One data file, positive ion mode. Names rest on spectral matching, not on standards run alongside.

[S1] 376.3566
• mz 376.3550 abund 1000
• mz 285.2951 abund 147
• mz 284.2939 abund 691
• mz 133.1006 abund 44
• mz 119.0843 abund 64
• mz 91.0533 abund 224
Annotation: Likely formula C25H46NO ([M]+, ion C25H46NO+). Confidence 0.74. tR 5.8 min.
Ranked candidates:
  0.14 C[N+](C)(CCCCCCCCCCCCCCCCO)Cc1ccccc1 as [M]+ (in silico)
  0.06 benzyl-(2-hydroxyhexadecyl)-dimethylazanium, CCCCCCCCCCCCCCC(O)C[N+](C)(C)Cc1ccccc1 as [M]+
  0.04 N-benzyl-N-methylheptadecan-1-amine oxide, CCCCCCCCCCCCCCCCC[N+](C)([O-])Cc1ccccc1 as [M+H]+
  0.03 benzyl-(2-hydroxyethyl)-methyl-pentadecylazanium, CCCCCCCCCCCCCCC[N+](C)(CCO)Cc1ccccc1 as [M]+
  0.73 not listed
Peak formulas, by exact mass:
  91.0533 = C7H7+
  119.0843 = C9H11+
  133.1006 = C10H13+
  284.2939 = C18H38NO+
  376.3550 = precursor

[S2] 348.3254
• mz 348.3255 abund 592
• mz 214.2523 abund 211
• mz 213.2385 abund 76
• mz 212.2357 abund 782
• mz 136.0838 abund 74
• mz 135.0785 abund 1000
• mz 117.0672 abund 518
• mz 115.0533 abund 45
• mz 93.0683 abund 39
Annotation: Composition C23H42NO+; not identified further. Class: Benzene and substituted derivatives. Confidence 1.00. tR 5.8 min.
Ranked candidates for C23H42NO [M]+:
  0.15 dodecyl-[[2-(1-hydroxyethyl)phenyl]methyl]-dimethylazanium, CCCCCCCCCCCC[N+](C)(C)Cc1ccccc1C(C)O
  0.05 CCCCCCCCCCCC[N+](C)(C)C(C)C(O)c1ccccc1
  0.80 not listed
Peak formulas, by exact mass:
  115.0533 = C9H7+
  135.0785 = C9H11O+
  212.2357 = C14H30N+
  214.2523 = C14H32N+
  348.3255 = precursor

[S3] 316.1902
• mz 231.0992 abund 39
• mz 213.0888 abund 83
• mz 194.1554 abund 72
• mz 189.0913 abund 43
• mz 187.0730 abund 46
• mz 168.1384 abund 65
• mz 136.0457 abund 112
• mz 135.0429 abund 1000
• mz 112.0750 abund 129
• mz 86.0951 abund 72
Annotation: Level 3: C19H25NO3 | [M+H]+ | piperettine or isomer | O=C(CCCCC=Cc1ccc2c(c1)OCO2)N1CCCCC1. tR 6.1 min.
Peak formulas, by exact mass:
  112.0750 = C6H10NO+
  135.0429 = C8H7O2+
  187.0730 = C12H11O2+
  231.0992 = C14H15O3+

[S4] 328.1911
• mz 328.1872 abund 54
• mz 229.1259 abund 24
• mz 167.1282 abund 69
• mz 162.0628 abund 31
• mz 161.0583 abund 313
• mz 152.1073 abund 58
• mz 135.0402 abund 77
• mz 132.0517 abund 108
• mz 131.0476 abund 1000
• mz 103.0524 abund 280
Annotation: Composition C20H26NO3+; not identified further. Confidence 1.00. tR 6.2 min.
Peak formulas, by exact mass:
  103.0524 = C8H7+
  131.0476 = C9H7O+
  161.0583 = C10H9O2+
  328.1872 = precursor

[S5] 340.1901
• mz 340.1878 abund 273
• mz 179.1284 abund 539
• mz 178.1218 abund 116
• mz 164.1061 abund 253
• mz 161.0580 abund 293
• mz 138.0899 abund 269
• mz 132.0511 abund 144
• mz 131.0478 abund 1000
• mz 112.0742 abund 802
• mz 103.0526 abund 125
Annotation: Composition C21H26NO3+; not identified further. Class: Benzodioxoles. Confidence 0.99. tR 6.4 min.
Peak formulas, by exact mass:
  103.0526 = C8H7+
  112.0742 = C6H10NO+
  131.0478 = C9H7O+
  138.0899 = C8H12NO+
  161.0580 = C10H9O2+
  164.1061 = C10H14NO+
  178.1218 = C11H16NO+
  179.1284 = C11H17NO+•
  340.1878 = precursor

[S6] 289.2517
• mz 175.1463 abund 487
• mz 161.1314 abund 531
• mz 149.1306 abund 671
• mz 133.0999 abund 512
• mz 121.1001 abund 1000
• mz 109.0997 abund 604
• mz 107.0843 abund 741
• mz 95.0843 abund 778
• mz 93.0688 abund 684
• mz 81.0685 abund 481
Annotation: Composition C20H33O+; not identified further. Confidence 1.00. tR 6.5 min.
Peak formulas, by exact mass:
  81.0685 = C6H9+
  93.0688 = C7H9+
  95.0843 = C7H11+
  107.0843 = C8H11+
  109.0997 = C8H13+
  121.1001 = C9H13+
  133.0999 = C10H13+
  149.1306 = C11H17+
  161.1314 = C12H17+
  175.1463 = C13H19+

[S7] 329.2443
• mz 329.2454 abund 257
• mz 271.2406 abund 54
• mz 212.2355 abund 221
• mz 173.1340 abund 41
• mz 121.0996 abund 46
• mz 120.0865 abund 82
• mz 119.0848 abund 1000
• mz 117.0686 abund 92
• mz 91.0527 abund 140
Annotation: Composition C22H33O2+; not identified further. Confidence 0.91. tR 6.5 min.
Peak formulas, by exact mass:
  91.0527 = C7H7+
  117.0686 = C9H9+
  119.0848 = C9H11+
  121.0996 = C9H13+
  271.2406 = C20H31+
  329.2454 = precursor

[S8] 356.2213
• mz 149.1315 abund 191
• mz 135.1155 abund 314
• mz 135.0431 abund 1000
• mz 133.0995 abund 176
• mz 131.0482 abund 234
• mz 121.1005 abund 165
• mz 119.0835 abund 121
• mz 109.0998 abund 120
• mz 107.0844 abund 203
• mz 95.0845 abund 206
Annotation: Composition C22H30NO3+; not identified further. Class: Benzodioxoles. Confidence 1.00. tR 6.8 min.
Peak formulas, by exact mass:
  95.0845 = C7H11+
  107.0844 = C8H11+
  109.0998 = C8H13+
  119.0835 = C9H11+
  121.1005 = C9H13+
  131.0482 = C9H7O+
  133.0995 = C10H13+
  135.0431 = C8H7O2+
  135.1155 = C10H15+
  149.1315 = C11H17+

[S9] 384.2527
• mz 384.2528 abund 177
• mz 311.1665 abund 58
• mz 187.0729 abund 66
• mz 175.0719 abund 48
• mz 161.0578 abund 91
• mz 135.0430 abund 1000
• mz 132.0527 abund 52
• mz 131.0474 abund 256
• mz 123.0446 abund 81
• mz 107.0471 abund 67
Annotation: C24H33NO3, seen as [M+H]+. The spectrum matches guineensine, CC(C)CNC(=O)C=CC=CCCCCCCC=Cc1ccc2c(c1)OCO2 (MSI level 2). The spectrum does not place double bonds or branches. tR 7.4 min.
Peak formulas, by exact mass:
  131.0474 = C9H7O+
  135.0430 = C8H7O2+
  161.0578 = C10H9O2+
  187.0729 = C12H11O2+
  384.2528 = precursor

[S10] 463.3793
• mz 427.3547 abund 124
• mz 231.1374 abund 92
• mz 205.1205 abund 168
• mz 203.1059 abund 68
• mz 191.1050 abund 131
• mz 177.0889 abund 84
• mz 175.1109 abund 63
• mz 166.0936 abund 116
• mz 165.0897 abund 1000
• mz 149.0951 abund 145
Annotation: Likely formula C29H50O4 ([M+H]+, ion C29H51O4+). Confidence 0.96. tR 8.1 min.
Ranked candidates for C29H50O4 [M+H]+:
  0.22 Cc1c(C)c2c(c(C)c1O)CCC(C)(CCCC(C)CCCC(C)(O)CCCC(C)(C)O)O2
  0.05 Cc1c(C)c2c(c(C)c1O)CCC(C)(CCCC(C)CC(O)CC(C)CCCC(C)(C)O)O2
  0.04 CC1=C(C)C(=O)C(CCC(C)(O)CCCC(C)CCCC(C)CCCC(C)CO)=C(C)C1=O
  0.69 not listed
Peak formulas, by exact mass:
  149.0951 = C10H13O+
  165.0897 = C10H13O2+
  175.1109 = C12H15O+
  177.0889 = C11H13O2+
  191.1050 = C12H15O2+
  203.1059 = C13H15O2+
  205.1205 = C13H17O2+
  231.1374 = C15H19O2+
  427.3547 = C29H47O2+

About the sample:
Source: Homo sapiens
Acquired on: maXis
Preparation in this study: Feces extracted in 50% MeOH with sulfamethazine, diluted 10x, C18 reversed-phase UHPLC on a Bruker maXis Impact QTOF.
Method: C18 RP-UHPLC, Bruker maXis Impact
Material: feces
Extract: 50% methanol
Clinical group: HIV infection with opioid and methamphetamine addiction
Treatment: no buffer
Data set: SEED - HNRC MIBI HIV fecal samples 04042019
